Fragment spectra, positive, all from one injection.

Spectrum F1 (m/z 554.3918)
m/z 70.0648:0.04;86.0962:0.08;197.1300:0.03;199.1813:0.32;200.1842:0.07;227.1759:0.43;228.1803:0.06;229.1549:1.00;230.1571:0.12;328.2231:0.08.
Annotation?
C28H52N5O6+; most likely C28H51N5O6 as [M+H]+. No structure assigned. Likely class: Polypeptides. RT 4.0 min.
Peak formulas, by exact mass: 328.2231 = C16H30N3O4+; 229.1549 = C11H21N2O3+; 227.1759 = C12H23N2O2+; 199.1813 = C11H23N2O+; 86.0962 = C5H12N+; 70.0648 = C4H8N+

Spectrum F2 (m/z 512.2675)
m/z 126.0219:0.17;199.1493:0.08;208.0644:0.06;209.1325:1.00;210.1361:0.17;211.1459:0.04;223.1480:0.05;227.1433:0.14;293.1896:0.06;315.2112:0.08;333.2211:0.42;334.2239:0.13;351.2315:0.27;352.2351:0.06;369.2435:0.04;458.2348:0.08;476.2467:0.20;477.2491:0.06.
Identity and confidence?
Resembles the [M+H-H2O]+ spectrum of Taurocholic acid (CC(CCC(=O)NCCS(=O)(=O)O)C1CCC2C3C(O)CC4CC(O)CCC4(C)C3CC(O)C12C, m/z 498.2884); the precursor differs by +O -H2. That gives C26H42NO7S+. The link is tentative. RT 4.0 min.
Peak formulas, by exact mass: 476.2467 = C26H38NO5S+ (loss of 2 H2O); 351.2315 = C24H31O2+; 333.2211 = C24H29O+; 227.1433 = C16H19O+; 223.1480 = C17H19+; 209.1325 = C16H17+; 208.0644 = C7H14NO4S+; 126.0219 = C2H8NO3S+

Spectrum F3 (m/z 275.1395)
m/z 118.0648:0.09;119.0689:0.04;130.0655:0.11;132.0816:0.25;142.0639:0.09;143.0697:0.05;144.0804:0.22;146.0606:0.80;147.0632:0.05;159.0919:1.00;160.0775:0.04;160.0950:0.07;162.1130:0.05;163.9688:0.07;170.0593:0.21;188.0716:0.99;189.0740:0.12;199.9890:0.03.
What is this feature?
C15H19N2O3+; most likely C15H18N2O3 as [M+H]+. No structure assigned. Likely class: Carboxylic acids and derivatives. RT 4.1 min.
Peak formulas, by exact mass: 188.0716 = C11H10NO2+ (loss of C4H9NO); 170.0593 = C11H8NO+; 159.0919 = C10H11N2+; 146.0606 = C9H8NO+; 144.0804 = C10H10N+; 143.0697 = C7H11O3+; 132.0816 = C9H10N+; 130.0655 = C9H8N+; 118.0648 = C8H8N+
Ranked candidates for C15H18N2O3 [M+H]+: C4:0 N-Acyl Tryptophan, CCCC(=O)NC(Cc1c[nH]c2ccccc12)C(=O)O (in silico): 7%; 3-(1H-indol-3-yl)-2-(2-methylpropanamido)propanoic acid, CC(C)C(=O)NC(Cc1c[nH]c2ccccc12)C(=O)O: 5%; something else: 88%

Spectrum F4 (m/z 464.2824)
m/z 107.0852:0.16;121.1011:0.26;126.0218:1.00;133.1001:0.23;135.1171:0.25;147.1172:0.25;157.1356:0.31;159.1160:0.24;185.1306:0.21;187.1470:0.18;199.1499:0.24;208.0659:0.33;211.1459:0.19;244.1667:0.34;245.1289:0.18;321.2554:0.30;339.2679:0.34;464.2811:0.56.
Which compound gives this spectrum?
Composition C26H42NO4S+; not identified further. Likely class: Steroids and steroid derivatives. RT 4.1 min.
Peak formulas, by exact mass: 464.2811 = precursor; 339.2679 = C24H35O+; 159.1160 = C12H15+; 147.1172 = C11H15+; 135.1171 = C10H15+; 126.0218 = C2H8NO3S+; 121.1011 = C9H13+; 107.0852 = C8H11+

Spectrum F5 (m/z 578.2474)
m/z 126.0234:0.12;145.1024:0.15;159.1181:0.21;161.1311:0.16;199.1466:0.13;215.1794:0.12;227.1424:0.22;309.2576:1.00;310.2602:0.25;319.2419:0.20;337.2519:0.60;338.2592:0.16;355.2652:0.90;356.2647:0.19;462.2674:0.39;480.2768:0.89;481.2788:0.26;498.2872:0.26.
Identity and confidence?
C26H44NO9S2+; most likely C26H43NO9S2 as [M+H]+. No structure assigned. Likely class: Steroids and steroid derivatives. RT 4.2 min.
Peak formulas, by exact mass: 498.2872 = C26H44NO6S+ (loss of SO3); 480.2768 = C26H42NO5S+ (loss of H2O4S); 337.2519 = C24H33O+; 319.2419 = C24H31+; 309.2576 = C23H33+; 227.1424 = C16H19O+; 215.1794 = C16H23+
Ranked candidates for C26H43NO9S2 [M+H]+: CC(CCC(=O)NCCS(=O)(=O)O)C1CCC2C3CCC4CC(OS(=O)(=O)O)CCC4(C)C3CC(=O)C12C (in silico): 15%; something else: 85%

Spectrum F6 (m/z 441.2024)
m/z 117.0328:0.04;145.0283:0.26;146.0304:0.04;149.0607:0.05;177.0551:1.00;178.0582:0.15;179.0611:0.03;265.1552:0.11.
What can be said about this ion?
Formula C24H28N2O6, ion [M+H]+. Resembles Diferuloyl putrescine (C(=Cc1ccc(O)c(OC)c1)C(=O)NCCCCNC(=O)C=Cc1ccc(O)c(OC)c1) but not peak for peak; possibly an isomer. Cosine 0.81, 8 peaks. RT 4.2 min.
Peak formulas, by exact mass: 265.1552 = C14H21N2O3+; 177.0551 = C10H9O3+; 149.0607 = C9H9O2+; 145.0283 = C9H5O2+; 117.0328 = C8H5O+

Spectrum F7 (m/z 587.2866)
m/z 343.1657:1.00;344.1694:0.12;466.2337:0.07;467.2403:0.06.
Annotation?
C33H39N4O6+; most likely C33H38N4O6 as [M+H]+. No structure assigned. Likely class: Tetrapyrroles and derivatives. RT 4.2 min.
Peak formulas, by exact mass: 466.2337 = C26H32N3O5+; 343.1657 = C19H23N2O4+
Ranked candidates for C33H38N4O6 [M+H]+: C=CC1=C(C)C(Cc2[nH]c(C=C3N=C(CC4NC(=O)C(C)=C4C=C)C(C)=C3CCC(=O)O)c(CCC(=O)O)c2C)NC1=O (in silico): 13%; something else: 87%

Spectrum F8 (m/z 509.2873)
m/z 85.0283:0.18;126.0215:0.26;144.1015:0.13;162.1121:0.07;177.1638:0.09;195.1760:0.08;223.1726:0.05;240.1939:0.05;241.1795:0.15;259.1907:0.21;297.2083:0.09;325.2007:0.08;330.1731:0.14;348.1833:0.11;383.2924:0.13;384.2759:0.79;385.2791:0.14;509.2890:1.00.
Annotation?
C23H45N2O8S+; most likely C23H44N2O8S as [M+H]+. No structure assigned. RT 4.2 min.
Peak formulas, by exact mass: 509.2890 = precursor; 384.2759 = C21H38NO5+; 348.1833 = C16H30NO5S+; 330.1731 = C16H28NO4S+; 325.2007 = C18H29O5+; 297.2083 = C20H27NO+•; 259.1907 = C14H27O4+; 241.1795 = C14H25O3+; 177.1638 = C13H21+; 162.1121 = C7H16NO3+; 144.1015 = C7H14NO2+; 126.0215 = C2H8NO3S+; 85.0283 = C4H5O2+
Ranked candidates for C23H44N2O8S [M+H]+: C[N+](C)(C)CC(CC(=O)[O-])OC(=O)CCCCCCCCCCCCC(=O)NCCS(=O)(=O)O (in silico): 22%; something else: 78%

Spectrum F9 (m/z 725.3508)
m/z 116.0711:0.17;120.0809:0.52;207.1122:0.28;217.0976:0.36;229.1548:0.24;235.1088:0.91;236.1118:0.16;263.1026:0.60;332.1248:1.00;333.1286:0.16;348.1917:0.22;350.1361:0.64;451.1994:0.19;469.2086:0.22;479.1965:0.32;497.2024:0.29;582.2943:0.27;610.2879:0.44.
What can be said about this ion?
C36H49N6O10+; most likely C36H48N6O10 as [M+H]+. No structure assigned. RT 4.3 min.
Peak formulas, by exact mass: 610.2879 = C31H40N5O8+; 497.2024 = C25H29N4O7+; 348.1917 = C18H26N3O4+; 332.1248 = C16H18N3O5+; 263.1026 = C13H15N2O4+; 235.1088 = C12H15N2O3+; 229.1548 = C11H21N2O3+; 217.0976 = C12H13N2O2+; 207.1122 = C11H15N2O2+; 120.0809 = C8H10N+; 116.0711 = C5H10NO2+

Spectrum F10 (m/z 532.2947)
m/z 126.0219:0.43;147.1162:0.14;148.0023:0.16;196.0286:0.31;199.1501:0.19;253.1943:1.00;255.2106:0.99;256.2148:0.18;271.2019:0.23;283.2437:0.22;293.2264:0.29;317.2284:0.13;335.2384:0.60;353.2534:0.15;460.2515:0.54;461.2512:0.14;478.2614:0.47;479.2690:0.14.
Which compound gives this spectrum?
C26H46NO8S+; most likely C26H45NO8S as [M+H]+. No structure assigned. Likely class: Steroids and steroid derivatives. RT 4.3 min.
Peak formulas, by exact mass: 479.2690 = C23H43O8S+ (loss of C3H3N); 478.2614 = C26H40NO5S+ (loss of 3 H2O); 460.2515 = C26H38NO4S+ (loss of H8O4); 353.2534 = C17H37O7+; 255.2106 = C19H27+; 253.1943 = C19H25+; 147.1162 = C11H15+; 126.0219 = C2H8NO3S+

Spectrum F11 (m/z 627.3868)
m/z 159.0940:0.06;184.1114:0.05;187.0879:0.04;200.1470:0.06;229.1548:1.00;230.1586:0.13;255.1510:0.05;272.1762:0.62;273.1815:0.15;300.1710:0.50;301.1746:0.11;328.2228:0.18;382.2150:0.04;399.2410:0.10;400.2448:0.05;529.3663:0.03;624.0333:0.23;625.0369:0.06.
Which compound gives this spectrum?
C33H51N6O6+; most likely C33H50N6O6 as [M+H]+. No structure assigned. Likely class: Polypeptides. RT 4.3 min.
Peak formulas, by exact mass: 400.2448 = C19H34N3O6+; 399.2410 = C24H33NO4+•; 328.2228 = C16H30N3O4+; 300.1710 = C17H22N3O2+; 272.1762 = C16H22N3O+; 229.1548 = C11H21N2O3+; 184.1114 = C13H14N+

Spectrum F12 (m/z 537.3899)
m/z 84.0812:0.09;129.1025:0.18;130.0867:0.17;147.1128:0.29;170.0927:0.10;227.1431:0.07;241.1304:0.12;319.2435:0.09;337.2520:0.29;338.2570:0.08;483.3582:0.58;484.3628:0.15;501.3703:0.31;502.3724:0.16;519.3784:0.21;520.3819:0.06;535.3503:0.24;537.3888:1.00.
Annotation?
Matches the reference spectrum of Lys-CA. Formula C30H52N2O6, ion [M+H]+, structure C(CC(=O)NC(CCCCN)C(=O)O)C(C)C1CCC2C3C(O)CC4CC(O)CCC4(C)C3CC(O)C12C. RT 4.4 min.
Peak formulas, by exact mass: 537.3888 = precursor; 519.3784 = C30H51N2O5+ (loss of H2O); 501.3703 = C30H49N2O4+ (loss of 2 H2O); 483.3582 = C30H47N2O3+ (loss of 3 H2O); 227.1431 = C16H19O+; 147.1128 = C6H15N2O2+; 130.0867 = C6H12NO2+; 129.1025 = C6H13N2O+; 84.0812 = C5H10N+

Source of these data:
Species: Acinonyx jubatus
Instrument: maXis
Extract: 50% methanol
Method: C18 UHPLC, maXis Q-TOF, positive mode
Material: feces
Treatment: diet transition phase 2
Study: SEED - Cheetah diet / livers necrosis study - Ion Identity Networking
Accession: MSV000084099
